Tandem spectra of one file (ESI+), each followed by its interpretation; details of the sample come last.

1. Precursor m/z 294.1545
pico 250.1284 intens. 999 (C10H20NO6+ loss of C2H4O), pico 107.0495 intens. 336 (C7H7O+ loss of C5H17NO6), pico 84.0814 intens. 212 (C5H10N+), pico 72.0815 intens. 186 (C4H10N+), pico 247.0254 intens. 184, pico 188.1757 intens. 133, pico 276.1440 intens. 131 (C12H22NO6+ loss of H2O), pico 232.1178 intens. 126 (C10H18NO5+ loss of C2H6O2), pico 86.0970 intens. 119 (C5H12N+), pico 294.1550 intens. 106 (C12H24NO7+ precursor), pico 229.0148 intens. 96, pico 97.0289 intens. 84 (C5H5O2+ loss of C7H19NO5), pico 125.0235 intens. 82 (C6H5O3+ loss of C6H19NO4), pico 85.0290 intens. 78 (C4H5O2+), pico 172.9523 intens. 65, pico 70.0659 intens. 63 (C4H8N+), pico 100.0762 intens. 63 (C5H10NO+ loss of C7H14O6), pico 171.1491 intens. 58
ID: Ion formula C12H24NO7+; adduct and structure open. (p = 0.90). Collision energy 27.5.

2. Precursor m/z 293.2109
pico 275.2005 intens. 999 (C18H27O2+ loss of H2O), pico 79.0549 intens. 591 (C6H7+), pico 293.2111 intens. 582 (C18H29O3+ precursor), pico 93.0703 intens. 577 (C7H9+), pico 81.0705 intens. 536 (C6H9+), pico 105.0704 intens. 509 (C8H9+ loss of C10H20O3), pico 107.0859 intens. 506 (C8H11+ loss of C10H18O3), pico 91.0548 intens. 491 (C7H7+), pico 69.0707 intens. 467 (C5H9+), pico 67.0551 intens. 439 (C5H7+), pico 219.1740 intens. 400, pico 133.1015 intens. 376 (C10H13+ loss of C8H16O3), pico 95.0862 intens. 374 (C7H11+ loss of C11H18O3), pico 119.0857 intens. 343 (C9H11+ loss of C9H18O3), pico 159.1172 intens. 297 (C12H15+ loss of C6H14O3), pico 81.0343 intens. 284 (C5H5O+), pico 109.0653 intens. 262 (C7H9O+ loss of C11H20O2), pico 55.0550 intens. 246 (C4H7+)
ID: Ion formula C18H29O3+; adduct and structure open. (p = 0.98). Collision energy 27.5.

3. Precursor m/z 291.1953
pico 135.0804 intens. 999 (C9H11O+ loss of C9H16O2), pico 109.0651 intens. 700 (C7H9O+ loss of C11H18O2), pico 291.1953 intens. 567 (C18H27O3+ precursor), pico 79.0549 intens. 452 (C6H7+), pico 91.0548 intens. 361 (C7H7+), pico 107.0859 intens. 295 (C8H11+ loss of C10H16O3), pico 81.0706 intens. 251 (C6H9+), pico 93.0704 intens. 251 (C7H9+ loss of C11H18O3), pico 273.1847 intens. 245 (C18H25O2+ loss of H2O), pico 55.0187 intens. 230 (C3H3O+), pico 105.0702 intens. 219 (C8H9+ loss of C10H18O3), pico 67.0550 intens. 210 (C5H7+), pico 217.1586 intens. 192 (C15H21O+ loss of C3H6O2), pico 131.0857 intens. 179 (C10H11+ loss of C8H16O3), pico 57.0343 intens. 177 (C3H5O+), pico 117.0699 intens. 161 (C9H9+ loss of C9H18O3), pico 55.0551 intens. 142 (C4H7+), pico 107.0496 intens. 130 (C7H7O+ loss of C11H20O2)
ID: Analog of Trestolone (CC1CC2=CC(=O)CCC2C2CCC3(C)C(O)CCC3C12); mass difference +1.9793, +O -CH2. That gives C18H26O3 ([M+H]+). The scaffold is a hypothesis. Collision energy 27.5.

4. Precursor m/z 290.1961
pico 70.0659 intens. 999 (C4H8N+), pico 84.0815 intens. 519 (C5H10N+), pico 228.1600 intens. 490 (C12H22NO3+ loss of C2H6O2), pico 246.1703 intens. 471 (C12H24NO4+ loss of C2H4O), pico 86.0971 intens. 381 (C5H12N+), pico 104.0712 intens. 342 (C4H10NO2+ loss of C10H18O3), pico 210.1491 intens. 327 (C12H20NO2+ loss of C2H8O3), pico 272.1858 intens. 278 (C14H26NO4+ loss of H2O), pico 72.0815 intens. 259 (C4H10N+), pico 84.0454 intens. 227 (C4H6NO+), pico 120.0811 intens. 200 (C8H10N+ loss of C6H18O5), pico 129.1024 intens. 195, pico 86.0607 intens. 193 (C4H8NO+), pico 56.9657 intens. 189, pico 116.0711 intens. 189 (C5H10NO2+ loss of C9H18O3), pico 60.0453 intens. 186 (C2H6NO+), pico 91.0548 intens. 160 (C7H7+ loss of C7H21NO5), pico 107.0496 intens. 160 (C7H7O+ loss of C7H21NO4)
ID: Ion formula C14H28NO5+; adduct and structure open. (p = 0.96). Collision energy 27.5.

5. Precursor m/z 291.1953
pico 135.0804 intens. 999 (C9H11O+ loss of C9H16O2), pico 291.1952 intens. 836 (C18H27O3+ precursor), pico 109.0651 intens. 641 (C7H9O+ loss of C11H18O2), pico 79.0549 intens. 408 (C6H7+), pico 91.0547 intens. 319 (C7H7+), pico 107.0858 intens. 243 (C8H11+ loss of C10H16O3), pico 93.0703 intens. 235 (C7H9+ loss of C11H18O3), pico 105.0702 intens. 230 (C8H9+ loss of C10H18O3), pico 55.0187 intens. 218 (C3H3O+), pico 67.0550 intens. 213 (C5H7+), pico 273.1848 intens. 200 (C18H25O2+ loss of H2O), pico 81.0705 intens. 190 (C6H9+), pico 57.0343 intens. 176 (C3H5O+), pico 217.1583 intens. 172, pico 107.0495 intens. 158 (C7H7O+ loss of C11H20O2), pico 131.0855 intens. 152 (C10H11+ loss of C8H16O3), pico 117.0701 intens. 146 (C9H9+ loss of C9H18O3), pico 55.0551 intens. 127 (C4H7+)
ID: Level 3: related to the [M+H]+ ion of Trestolone, CC1CC2=CC(=O)CCC2C2CCC3(C)C(O)CCC3C12, with +O -CH2 (+1.9793 Da). That gives C18H26O3 ([M+H]+). The formula is firmer than the structure. Collision energy 27.5.

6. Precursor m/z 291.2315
pico 93.0703 intens. 999 (C7H9+ loss of C12H22O2), pico 291.2313 intens. 729 (C19H31O2+ precursor), pico 79.0549 intens. 634 (C6H7+), pico 107.0858 intens. 579 (C8H11+ loss of C11H20O2), pico 81.0705 intens. 539 (C6H9+), pico 135.1168 intens. 539 (C10H15+ loss of C9H16O2), pico 121.1013 intens. 480 (C9H13+ loss of C10H18O2), pico 67.0550 intens. 389 (C5H7+), pico 95.0860 intens. 375 (C7H11+ loss of C12H20O2), pico 149.1324 intens. 363 (C11H17+ loss of C8H14O2), pico 91.0547 intens. 244 (C7H7+), pico 69.0706 intens. 205 (C5H9+), pico 55.0551 intens. 198 (C4H7+), pico 105.0703 intens. 171 (C8H9+ loss of C11H22O2), pico 119.0857 intens. 167 (C9H11+ loss of C10H20O2), pico 109.1014 intens. 161 (C8H13+ loss of C11H18O2), pico 133.1013 intens. 161 (C10H13+ loss of C9H18O2), pico 147.1169 intens. 142 (C11H15+ loss of C8H16O2)
ID: Ion formula C19H31O2+; adduct and structure open. Likely class: Fatty Acyls. (p = 1.00). Collision energy 27.5.

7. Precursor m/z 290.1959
pico 246.1699 intens. 999 (C12H24NO4+ loss of C2H4O), pico 228.1594 intens. 631 (C12H22NO3+ loss of C2H6O2), pico 210.1487 intens. 422 (C12H20NO2+ loss of C2H8O3), pico 272.1854 intens. 345 (C14H26NO4+ loss of H2O), pico 62.0609 intens. 126 (C2H8NO+), pico 72.0452 intens. 97 (C3H6NO+), pico 81.0704 intens. 83 (C6H9+), pico 70.0658 intens. 69 (C4H8N+), pico 93.0704 intens. 63 (C7H9+ loss of C7H19NO5), pico 98.0603 intens. 60 (C5H8NO+ loss of C9H20O4), pico 56.0503 intens. 59 (C3H6N+), pico 79.0549 intens. 57 (C6H7+), pico 67.0551 intens. 55 (C5H7+), pico 290.1956 intens. 54 (C14H28NO5+ precursor), pico 95.0861 intens. 50 (C7H11+ loss of C7H17NO5), pico 211.1327 intens. 46 (C12H19O3+ loss of C2H9NO2), pico 69.0706 intens. 42 (C5H9+), pico 182.1539 intens. 37
ID: C14H28NO5+; most likely C14H27NO5 as [M+H]+. No structure assigned. (p = 0.94). Collision energy 27.5.

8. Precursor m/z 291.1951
pico 91.0548 intens. 999 (C7H7+), pico 273.1849 intens. 954 (C18H25O2+ loss of H2O), pico 119.0857 intens. 945 (C9H11+ loss of C9H16O3), pico 79.0550 intens. 842 (C6H7+), pico 291.1955 intens. 814 (C18H27O3+ precursor), pico 81.0706 intens. 770 (C6H9+), pico 55.0551 intens. 680 (C4H7+), pico 147.0804 intens. 630 (C10H11O+ loss of C8H16O2), pico 67.0550 intens. 519 (C5H7+), pico 117.0703 intens. 448 (C9H9+ loss of C9H18O3), pico 131.0856 intens. 407 (C10H11+ loss of C8H16O3), pico 145.1013 intens. 404 (C11H13+ loss of C7H14O3), pico 93.0705 intens. 388 (C7H9+ loss of C11H18O3), pico 105.0704 intens. 383 (C8H9+ loss of C10H18O3), pico 125.0967 intens. 328 (C8H13O+ loss of C10H14O2), pico 97.1015 intens. 321 (C7H13+ loss of C11H14O3), pico 107.0857 intens. 311 (C8H11+ loss of C10H16O3), pico 135.0804 intens. 266 (C9H11O+ loss of C9H16O2)
ID: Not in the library, but it fragments like FA 18:4;O offset by -2.0157 = -H2. That gives C18H26O3 ([M+H]+). Suggests two fewer hydrogens (one more ring or double bond). The scaffold is a hypothesis. Collision energy 27.5.

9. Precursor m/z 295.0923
pico 146.0600 intens. 999 (C9H8NO+ loss of C4H7NO5), pico 119.0607 intens. 526 (C7H7N2+ loss of C6H8O6), pico 130.0650 intens. 250 (C9H8N+ loss of C4H7NO6), pico 120.0812 intens. 183 (C8H10N+ loss of C5H5NO6), pico 150.0773 intens. 152, pico 147.0554 intens. 150 (C8H7N2O+ loss of C5H8O5), pico 158.0599 intens. 144 (C10H8NO+ loss of C3H7NO5), pico 157.0762 intens. 139 (C10H9N2+ loss of C3H6O6), pico 131.0605 intens. 130 (C8H7N2+ loss of C5H8O6), pico 203.0817 intens. 115 (C11H11N2O2+ loss of C2H4O4), pico 147.0678 intens. 110 (C9H9NO+•), pico 173.0711 intens. 95 (C10H9N2O+ loss of C3H6O5), pico 249.0873 intens. 93 (C12H13N2O4+ loss of CH2O2), pico 132.0447 intens. 88 (C8H6NO+ loss of C5H9NO5), pico 175.0865 intens. 84 (C10H11N2O+ loss of C3H4O5), pico 162.0554 intens. 83 (C9H8NO2+ loss of C4H7NO4), pico 120.0682 intens. 82, pico 220.0849 intens. 71
ID: C13H15N2O6+; most likely C13H14N2O6 as [M+H]+. No structure assigned. (p = 0.84). Collision energy 27.5.

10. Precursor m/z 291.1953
pico 291.1951 intens. 999 (C18H27O3+ precursor), pico 55.0551 intens. 87 (C4H7+), pico 91.0547 intens. 75 (C7H7+), pico 79.0549 intens. 73 (C6H7+), pico 105.0701 intens. 62 (C8H9+ loss of C10H18O3), pico 119.0857 intens. 60 (C9H11+ loss of C9H16O3), pico 81.0705 intens. 59 (C6H9+), pico 93.0704 intens. 52 (C7H9+ loss of C11H18O3), pico 147.0804 intens. 43 (C10H11O+ loss of C8H16O2), pico 67.0550 intens. 42 (C5H7+), pico 273.1839 intens. 39, pico 83.0861 intens. 37 (C6H11+), pico 69.0705 intens. 36 (C5H9+), pico 95.0495 intens. 35 (C6H7O+ loss of C12H20O2), pico 107.0493 intens. 33 (C7H7O+ loss of C11H20O2), pico 117.0701 intens. 33 (C9H9+ loss of C9H18O3), pico 97.1017 intens. 32 (C7H13+ loss of C11H14O3), pico 133.0648 intens. 32 (C9H9O+ loss of C9H18O2)
ID: Ion formula C18H27O3+; adduct and structure open. (p = 1.00). Collision energy 27.5.

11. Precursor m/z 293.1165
pico 149.0743 intens. 999 (C5H13N2OS+ loss of C6H8O4), pico 293.1164 intens. 675 (C11H21N2O5S+ precursor), pico 102.0376 intens. 398 (C4H8NS+ loss of C7H13NO5), pico 103.0394 intens. 317 (C4H7O3+ loss of C7H14N2O2S), pico 126.0551 intens. 286 (C6H8NO2+ loss of C5H13NO3S), pico 78.0379 intens. 260 (C2H8NS+), pico 180.0655 intens. 253 (C9H10NO3+ loss of C2H11NO2S), pico 131.0638 intens. 181 (C5H11N2S+ loss of C6H10O5), pico 85.0290 intens. 159 (C4H5O2+), pico 132.0478 intens. 150 (C5H10NOS+ loss of C6H11NO4), pico 61.0115 intens. 114 (C2H5S+), pico 72.0451 intens. 104 (C3H6NO+), pico 99.0445 intens. 104 (C5H7O2+ loss of C6H14N2O3S), pico 127.0391 intens. 94 (C6H7O3+ loss of C5H14N2O2S), pico 120.0481 intens. 79 (C4H10NOS+ loss of C7H11NO4), pico 198.0760 intens. 75 (C9H12NO4+ loss of C2H9NOS), pico 109.0287 intens. 68 (C6H5O2+ loss of C5H16N2O3S), pico 231.1163 intens. 59 (C10H19N2O2S+ loss of CH2O3)
ID: Ion formula C11H21N2O5S+; adduct and structure open. (p = 0.91). Collision energy 27.5.

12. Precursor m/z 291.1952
pico 135.0805 intens. 999 (C9H11O+ loss of C9H16O2), pico 109.0651 intens. 721 (C7H9O+ loss of C11H18O2), pico 291.1949 intens. 699 (C18H27O3+ precursor), pico 79.0549 intens. 662 (C6H7+), pico 91.0548 intens. 628 (C7H7+), pico 57.0343 intens. 579 (C3H5O+), pico 273.1852 intens. 545 (C18H25O2+ loss of H2O), pico 105.0703 intens. 536 (C8H9+ loss of C10H18O3), pico 217.1585 intens. 522, pico 131.0856 intens. 450 (C10H11+ loss of C8H16O3), pico 67.0551 intens. 440 (C5H7+), pico 93.0704 intens. 433 (C7H9+ loss of C11H18O3), pico 55.0552 intens. 429 (C4H7+), pico 117.0703 intens. 413 (C9H9+ loss of C9H18O3), pico 81.0704 intens. 373 (C6H9+), pico 145.1012 intens. 330 (C11H13+ loss of C7H14O3), pico 107.0859 intens. 308 (C8H11+ loss of C10H16O3), pico 55.0187 intens. 263 (C3H3O+)
ID: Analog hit: FA 18:3;O2 | [M+H-H2O]+ | delta -2.0157 | -H2. Ion formula C18H27O3+. The scaffold is a hypothesis. Collision energy 27.5.

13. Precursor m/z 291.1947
pico 291.1951 intens. 999 (C18H27O3+ precursor), pico 55.0550 intens. 99 (C4H7+), pico 91.0548 intens. 89 (C7H7+), pico 81.0705 intens. 86 (C6H9+), pico 79.0549 intens. 85 (C6H7+), pico 119.0857 intens. 70 (C9H11+ loss of C9H16O3), pico 105.0702 intens. 68 (C8H9+ loss of C10H18O3), pico 93.0703 intens. 65 (C7H9+ loss of C11H18O3), pico 273.1846 intens. 62, pico 67.0550 intens. 58 (C5H7+), pico 147.0803 intens. 52 (C10H11O+ loss of C8H16O2), pico 97.1016 intens. 46 (C7H13+ loss of C11H14O3), pico 95.0496 intens. 45 (C6H7O+ loss of C12H20O2), pico 83.0862 intens. 44 (C6H11+), pico 131.0857 intens. 43 (C10H11+ loss of C8H16O3), pico 107.0858 intens. 42 (C8H11+ loss of C10H16O3), pico 107.0494 intens. 41 (C7H7O+ loss of C11H20O2), pico 69.0706 intens. 40 (C5H9+)
ID: Ion formula C18H27O3+; adduct and structure open. (p = 1.00). Collision energy 27.5.

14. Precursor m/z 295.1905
pico 107.0496 intens. 999 (C7H7O+ loss of C10H20O3), pico 79.0549 intens. 301 (C6H7+), pico 91.0548 intens. 224 (C7H7+), pico 67.0551 intens. 220 (C5H7+), pico 93.0704 intens. 206 (C7H9+), pico 119.0858 intens. 193 (C9H11+ loss of C8H16O4), pico 265.1224 intens. 179, pico 81.0706 intens. 176 (C6H9+), pico 105.0703 intens. 140 (C8H9+ loss of C9H18O4), pico 95.0861 intens. 131 (C7H11+), pico 185.1325 intens. 124 (C14H17+ loss of C3H10O4), pico 249.0909 intens. 117, pico 277.0861 intens. 115, pico 203.1433 intens. 109 (C14H19O+ loss of C3H8O3), pico 95.0497 intens. 105 (C6H7O+), pico 295.1899 intens. 100 (C17H27O4+ precursor), pico 235.0756 intens. 98, pico 250.0990 intens. 98
ID: Ion formula C17H27O4+; adduct and structure open. (p = 0.98). Collision energy 27.5.

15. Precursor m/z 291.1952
pico 167.1067 intens. 999 (C10H15O2+ loss of C8H12O), pico 121.1014 intens. 349 (C9H13+ loss of C9H14O3), pico 109.0650 intens. 323 (C7H9O+ loss of C11H18O2), pico 291.1947 intens. 294 (C18H27O3+ precursor), pico 93.0704 intens. 250 (C7H9+ loss of C11H18O3), pico 107.0859 intens. 242 (C8H11+ loss of C10H16O3), pico 81.0705 intens. 180 (C6H9+), pico 233.1536 intens. 178, pico 69.0707 intens. 176 (C5H9+), pico 105.0703 intens. 172 (C8H9+ loss of C10H18O3), pico 135.0804 intens. 172 (C9H11O+ loss of C9H16O2), pico 273.1849 intens. 168 (C18H25O2+ loss of H2O), pico 91.0547 intens. 163 (C7H7+), pico 79.0548 intens. 160 (C6H7+), pico 149.0962 intens. 147 (C10H13O+ loss of C8H14O2), pico 95.0860 intens. 137 (C7H11+ loss of C11H16O3), pico 67.0550 intens. 110 (C5H7+), pico 119.0857 intens. 102 (C9H11+ loss of C9H16O3)
ID: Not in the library, but it fragments like FA 18:4;O offset by -2.0157 = -H2. Likely C18H26O3, observed as [M+H]+. Treat the relationship as a lead only. Collision energy 27.5.

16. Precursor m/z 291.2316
pico 93.0704 intens. 999 (C7H9+ loss of C12H22O2), pico 79.0549 intens. 759 (C6H7+), pico 291.2316 intens. 630 (C19H31O2+ precursor), pico 107.0859 intens. 595 (C8H11+ loss of C11H20O2), pico 135.1168 intens. 583 (C10H15+ loss of C9H16O2), pico 81.0705 intens. 519 (C6H9+), pico 121.1013 intens. 448 (C9H13+ loss of C10H18O2), pico 67.0550 intens. 409 (C5H7+), pico 149.1324 intens. 391 (C11H17+ loss of C8H14O2), pico 95.0859 intens. 372 (C7H11+ loss of C12H20O2), pico 91.0547 intens. 293 (C7H7+), pico 55.0551 intens. 204 (C4H7+), pico 105.0701 intens. 181 (C8H9+ loss of C11H22O2), pico 69.0706 intens. 170 (C5H9+), pico 119.0857 intens. 164 (C9H11+ loss of C10H20O2), pico 109.1015 intens. 153 (C8H13+ loss of C11H18O2), pico 133.1014 intens. 129 (C10H13+ loss of C9H18O2), pico 259.2053 intens. 103
ID: Ion formula C19H31O2+; adduct and structure open. Likely class: Fatty Acyls. (p = 1.00). Collision energy 27.5.

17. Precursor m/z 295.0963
pico 107.0496 intens. 999 (C7H7O+ loss of C11H8O3), pico 221.0962 intens. 987 (C16H13O+ loss of C2H2O3), pico 249.0912 intens. 881 (C17H13O2+ loss of CH2O2), pico 231.0802 intens. 534 (C17H11O+ loss of CH2O2 + H2O), pico 277.0858 intens. 495 (C18H13O3+ loss of H2O), pico 202.0776 intens. 419 (C16H10+•), pico 147.0440 intens. 396 (C9H7O2+ loss of C9H8O2), pico 203.0856 intens. 351 (C16H11+ loss of C2H4O4), pico 157.0650 intens. 339 (C11H9O+ loss of C7H6O3), pico 131.0494 intens. 325 (C9H7O+ loss of C9H8O3), pico 219.0805 intens. 261 (C16H11O+ loss of C2H4O3), pico 129.0699 intens. 247 (C10H9+ loss of C8H6O4), pico 132.0569 intens. 221 (C9H8O+•), pico 178.0780 intens. 218 (C14H10+•), pico 251.1067 intens. 209 (C17H15O2+ loss of CO2), pico 119.0495 intens. 195 (C8H7O+ loss of C10H8O3), pico 91.0548 intens. 178 (C7H7+), pico 235.0753 intens. 176 (C16H11O2+ loss of C2H4O2)
ID: The ion is best explained as C18H15O4+. Collision energy 27.5.

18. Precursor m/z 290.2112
pico 290.2113 intens. 999 (C18H28NO2+ precursor), pico 176.1433 intens. 806 (C12H18N+ loss of C6H10O2), pico 118.0653 intens. 183 (C8H8N+ loss of C10H20O2), pico 70.0407 intens. 90, pico 84.0450 intens. 90 (C4H6NO+), pico 132.0807 intens. 62 (C9H10N+ loss of C9H18O2), pico 69.0707 intens. 52 (C5H9+), pico 146.0964 intens. 52 (C10H12N+ loss of C8H16O2), pico 107.0494 intens. 42 (C7H7O+ loss of C11H21NO), pico 133.0885 intens. 31, pico 55.0550 intens. 25, pico 73.0655 intens. 25, pico 81.0704 intens. 22, pico 93.0705 intens. 22, pico 126.0549 intens. 22, pico 91.0546 intens. 19, pico 119.0857 intens. 19, pico 79.0548 intens. 18
ID: Ion formula C18H28NO2+; adduct and structure open. Likely class: Pyridines and derivatives. (p = 0.99). Collision energy 27.5.

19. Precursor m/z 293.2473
pico 67.0549 intens. 999 (C5H7+), pico 81.0704 intens. 876 (C6H9+), pico 95.0859 intens. 701 (C7H11+ loss of C12H22O2), pico 109.1014 intens. 288 (C8H13+ loss of C11H20O2), pico 123.1171 intens. 278 (C9H15+ loss of C10H18O2), pico 293.2468 intens. 235 (C19H33O2+ precursor), pico 55.0551 intens. 199 (C4H7+), pico 66.9792 intens. 170
ID: Ion formula C19H33O2+; adduct and structure open. Likely class: Fatty Acyls. (p = 1.00). Collision energy 27.5.

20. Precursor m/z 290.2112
pico 290.2112 intens. 999 (C18H28NO2+ precursor), pico 176.1433 intens. 460 (C12H18N+ loss of C6H10O2), pico 118.0653 intens. 115 (C8H8N+ loss of C10H20O2), pico 132.0807 intens. 46 (C9H10N+ loss of C9H18O2), pico 69.0705 intens. 38 (C5H9+), pico 73.0291 intens. 35 (C3H5O2+), pico 132.1018 intens. 35 (C6H14NO2+ loss of C12H14), pico 146.0961 intens. 35 (C10H12N+ loss of C8H16O2), pico 70.0407 intens. 32, pico 84.0450 intens. 29 (C4H6NO+), pico 150.1123 intens. 29, pico 70.0658 intens. 27 (C4H8N+), pico 81.0704 intens. 24 (C6H9+), pico 88.0763 intens. 23 (C4H10NO+), pico 55.0550 intens. 20 (C4H7+), pico 133.0885 intens. 18, pico 91.0547 intens. 17, pico 93.0705 intens. 17
ID: Ion formula C18H28NO2+; adduct and structure open. Likely class: Pyridines and derivatives. (p = 0.99). Collision energy 27.5.

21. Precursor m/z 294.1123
pico 130.0652 intens. 999 (C9H8N+ loss of C9H8O3), pico 234.0913 intens. 281 (C16H12NO+ loss of C2H4O2), pico 107.0495 intens. 159 (C7H7O+ loss of C11H9NO2), pico 206.0964 intens. 122 (C15H12N+ loss of C3H4O3), pico 294.1129 intens. 79 (C18H16NO3+ precursor), pico 158.0601 intens. 58 (C10H8NO+ loss of C8H8O2), pico 154.0651 intens. 47 (C11H8N+ loss of C7H8O3), pico 248.1072 intens. 46 (C17H14NO+ loss of CH2O2), pico 200.0707 intens. 39, pico 235.0979 intens. 29, pico 233.0834 intens. 26, pico 69.0706 intens. 24, pico 131.0686 intens. 23, pico 144.0809 intens. 23, pico 220.0755 intens. 23, pico 191.0729 intens. 22
ID: C18H16NO3+; most likely C18H15NO3 as [M+H]+. No structure assigned. (p = 0.92). Collision energy 27.5.

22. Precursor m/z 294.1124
pico 130.0653 intens. 999 (C9H8N+ loss of C9H8O3), pico 234.0914 intens. 261 (C16H12NO+ loss of C2H4O2), pico 107.0496 intens. 160 (C7H7O+ loss of C11H9NO2), pico 206.0966 intens. 107 (C15H12N+ loss of C3H4O3), pico 294.1128 intens. 70 (C18H16NO3+ precursor), pico 158.0602 intens. 57 (C10H8NO+ loss of C8H8O2), pico 154.0651 intens. 47 (C11H8N+ loss of C7H8O3), pico 248.1072 intens. 41 (C17H14NO+ loss of CH2O2), pico 69.0707 intens. 40 (C5H9+), pico 200.0708 intens. 35, pico 197.0732 intens. 32, pico 233.0835 intens. 30, pico 235.0982 intens. 26, pico 220.0756 intens. 25, pico 144.0809 intens. 21
ID: C18H16NO3+; most likely C18H15NO3 as [M+H]+. No structure assigned. (p = 0.91). Collision energy 27.5.

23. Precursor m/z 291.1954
pico 95.0496 intens. 999 (C6H7O+ loss of C12H20O2), pico 135.0804 intens. 932 (C9H11O+ loss of C9H16O2), pico 109.0651 intens. 774 (C7H9O+ loss of C11H18O2), pico 67.0550 intens. 772 (C5H7+), pico 79.0549 intens. 633 (C6H7+), pico 291.1950 intens. 610 (C18H27O3+ precursor), pico 91.0547 intens. 533 (C7H7+), pico 81.0705 intens. 520 (C6H9+), pico 93.0704 intens. 381 (C7H9+ loss of C11H18O3), pico 273.1849 intens. 348 (C18H25O2+ loss of H2O), pico 105.0702 intens. 336 (C8H9+ loss of C10H18O3), pico 107.0859 intens. 311 (C8H11+ loss of C10H16O3), pico 107.0494 intens. 285 (C7H7O+ loss of C11H20O2), pico 131.0856 intens. 246 (C10H11+ loss of C8H16O3), pico 55.0550 intens. 233 (C4H7+), pico 55.0187 intens. 227 (C3H3O+), pico 119.0858 intens. 221 (C9H11+ loss of C9H16O3), pico 95.0858 intens. 219 (C7H11+ loss of C11H16O3)
ID: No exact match. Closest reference: FA 18:3;O2 ([M+H-H2O]+ 293.2111), shifted by -2.0157 (-H2). That gives C18H27O3+. The link is tentative. Collision energy 27.5.

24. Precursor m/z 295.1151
pico 136.0618 intens. 999 (C5H6N5+ loss of C6H9NO4), pico 162.0411 intens. 472 (C6H4N5O+ loss of C5H11NO3), pico 134.0812 intens. 190 (C5H12NO3+ loss of C6H3N5O), pico 265.1226 intens. 55, pico 116.0710 intens. 54 (C5H10NO2+ loss of C6H5N5O2), pico 74.0609 intens. 52 (C3H8NO+), pico 119.0356 intens. 47 (C5H3N4+ loss of C6H12N2O4), pico 137.0459 intens. 47 (C5H5N4O+ loss of C6H10N2O3), pico 295.1155 intens. 39 (C11H15N6O4+ precursor), pico 120.0811 intens. 36, pico 70.0659 intens. 34, pico 56.0503 intens. 33, pico 84.0813 intens. 33, pico 86.0972 intens. 33, pico 250.0990 intens. 30, pico 69.0706 intens. 27, pico 174.9691 intens. 24, pico 132.9582 intens. 23
ID: C11H15N6O4+; most likely C11H14N6O4 as [M+H]+. No structure assigned. (p = 0.96). Collision energy 27.5.
Structure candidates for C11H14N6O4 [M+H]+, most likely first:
- COC(=O)C(NC(=O)Nc1ncnc2nc[nH]c12)C(C)O (in silico): 0.21
- something else: 0.79

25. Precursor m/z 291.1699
pico 291.1700 intens. 999 (C16H23N2O3+ precursor), pico 176.1433 intens. 938 (C12H18N+ loss of C4H5NO3), pico 202.1589 intens. 389 (C14H20N+ loss of C2H3NO3), pico 274.1435 intens. 353, pico 247.1803 intens. 325 (C15H23N2O+ loss of CO2), pico 72.0451 intens. 227 (C3H6NO+), pico 118.0654 intens. 149 (C8H8N+ loss of C8H15NO3), pico 245.1650 intens. 115 (C15H21N2O+ loss of CH2O2), pico 273.1590 intens. 88, pico 132.0810 intens. 69 (C9H10N+ loss of C7H13NO3), pico 144.0807 intens. 64 (C10H10N+ loss of C6H13NO3), pico 229.1698 intens. 52 (C15H21N2+ loss of CH2O3), pico 146.0966 intens. 45 (C10H12N+ loss of C6H11NO3), pico 246.1482 intens. 24, pico 189.1021 intens. 22, pico 107.0495 intens. 21, pico 133.0886 intens. 21, pico 158.0965 intens. 21
ID: Ion formula C16H23N2O3+; adduct and structure open. (p = 0.98). Collision energy 27.5.

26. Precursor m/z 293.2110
pico 275.2007 intens. 999 (C18H27O2+ loss of H2O), pico 293.2111 intens. 865 (C18H29O3+ precursor), pico 81.0706 intens. 851 (C6H9+), pico 67.0551 intens. 745 (C5H7+), pico 93.0704 intens. 640 (C7H9+), pico 79.0549 intens. 599 (C6H7+), pico 91.0548 intens. 580 (C7H7+), pico 105.0702 intens. 578 (C8H9+ loss of C10H20O3), pico 95.0862 intens. 535 (C7H11+ loss of C11H18O3), pico 69.0707 intens. 513 (C5H9+), pico 137.0962 intens. 482 (C9H13O+ loss of C9H16O2), pico 133.1014 intens. 447 (C10H13+ loss of C8H16O3), pico 107.0859 intens. 403 (C8H11+ loss of C10H18O3), pico 95.0496 intens. 399 (C6H7O+ loss of C12H22O2), pico 119.0859 intens. 367 (C9H11+ loss of C9H18O3), pico 55.0551 intens. 355 (C4H7+), pico 219.1743 intens. 329 (C15H23O+ loss of C3H6O2), pico 147.1172 intens. 284 (C11H15+ loss of C7H14O3)
ID: C18H29O3+; most likely C18H28O3 as [M+H]+. No structure assigned. Likely class: Fatty Acyls. (p = 0.80). Collision energy 27.5.

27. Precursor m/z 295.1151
pico 136.0618 intens. 999 (C5H6N5+ loss of C6H9NO4), pico 162.0411 intens. 472 (C6H4N5O+ loss of C5H11NO3), pico 134.0812 intens. 190 (C5H12NO3+ loss of C6H3N5O), pico 265.1226 intens. 55, pico 116.0710 intens. 54 (C5H10NO2+ loss of C6H5N5O2), pico 74.0609 intens. 52 (C3H8NO+), pico 119.0356 intens. 47 (C5H3N4+ loss of C6H12N2O4), pico 137.0459 intens. 47 (C5H5N4O+ loss of C6H10N2O3), pico 295.1155 intens. 39 (C11H15N6O4+ precursor), pico 120.0811 intens. 36, pico 70.0659 intens. 34, pico 56.0503 intens. 33, pico 84.0813 intens. 33, pico 86.0972 intens. 33, pico 250.0990 intens. 30, pico 69.0706 intens. 27, pico 174.9691 intens. 24, pico 132.9582 intens. 23
ID: C11H15N6O4+; most likely C11H14N6O4 as [M+H]+. No structure assigned. (p = 0.96). Collision energy 27.5.
Structure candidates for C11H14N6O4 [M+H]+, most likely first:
- COC(=O)C(NC(=O)Nc1ncnc2nc[nH]c12)C(C)O (in silico): 0.21
- something else: 0.79

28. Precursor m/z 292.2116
pico 230.1749 intens. 999 (C12H24NO3+ loss of C2H6O2), pico 212.1644 intens. 202 (C12H22NO2+ loss of C2H8O3), pico 274.2012 intens. 67 (C14H28NO4+ loss of H2O), pico 194.1539 intens. 55 (C12H20NO+ loss of C2H10O4), pico 81.0705 intens. 48 (C6H9+), pico 56.0503 intens. 40 (C3H6N+), pico 74.0608 intens. 39, pico 67.0550 intens. 33, pico 292.2116 intens. 28 (C14H30NO5+ precursor), pico 231.1784 intens. 27, pico 72.0451 intens. 24, pico 70.0659 intens. 22, pico 84.0814 intens. 22
ID: C14H30NO5+; most likely C14H29NO5 as [M+H]+. No structure assigned. (p = 0.99). Collision energy 27.5.

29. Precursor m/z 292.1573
pico 185.0994 intens. 999 (C10H17OS+ loss of C3H9NO3), pico 159.0838 intens. 512 (C8H15OS+ loss of C5H11NO3), pico 71.0862 intens. 274 (C5H11+), pico 122.0272 intens. 251 (C3H8NO2S+ loss of C10H18O2), pico 99.0808 intens. 212 (C6H11O+ loss of C7H15NO3S), pico 274.1468 intens. 113, pico 55.0551 intens. 85 (C4H7+), pico 67.0550 intens. 84 (C5H7+), pico 109.1016 intens. 78 (C8H13+ loss of C5H13NO4S), pico 105.0008 intens. 73 (C3H5O2S+ loss of C10H21NO2), pico 89.0061 intens. 70 (C3H5OS+), pico 153.1274 intens. 69 (C10H17O+ loss of C3H9NO3S), pico 127.1117 intens. 65 (C8H15O+ loss of C5H11NO3S), pico 83.0497 intens. 61 (C5H7O+), pico 76.0222 intens. 60 (C2H6NS+), pico 58.9958 intens. 51 (C2H3S+), pico 86.9904 intens. 50 (C3H3OS+), pico 87.0269 intens. 42 (C4H7S+)
ID: C13H26NO4S+; most likely C13H25NO4S as [M+H]+. No structure assigned. Likely class: Carboxylic acids and derivatives. (p = 0.97). Collision energy 27.5.

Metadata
Organism listed for the study: Cucurbita moschata
Acquired on: Q Exactive
Data set: Reference metabolome of Cucurbita moschata, several tissues, redundant spectra removed
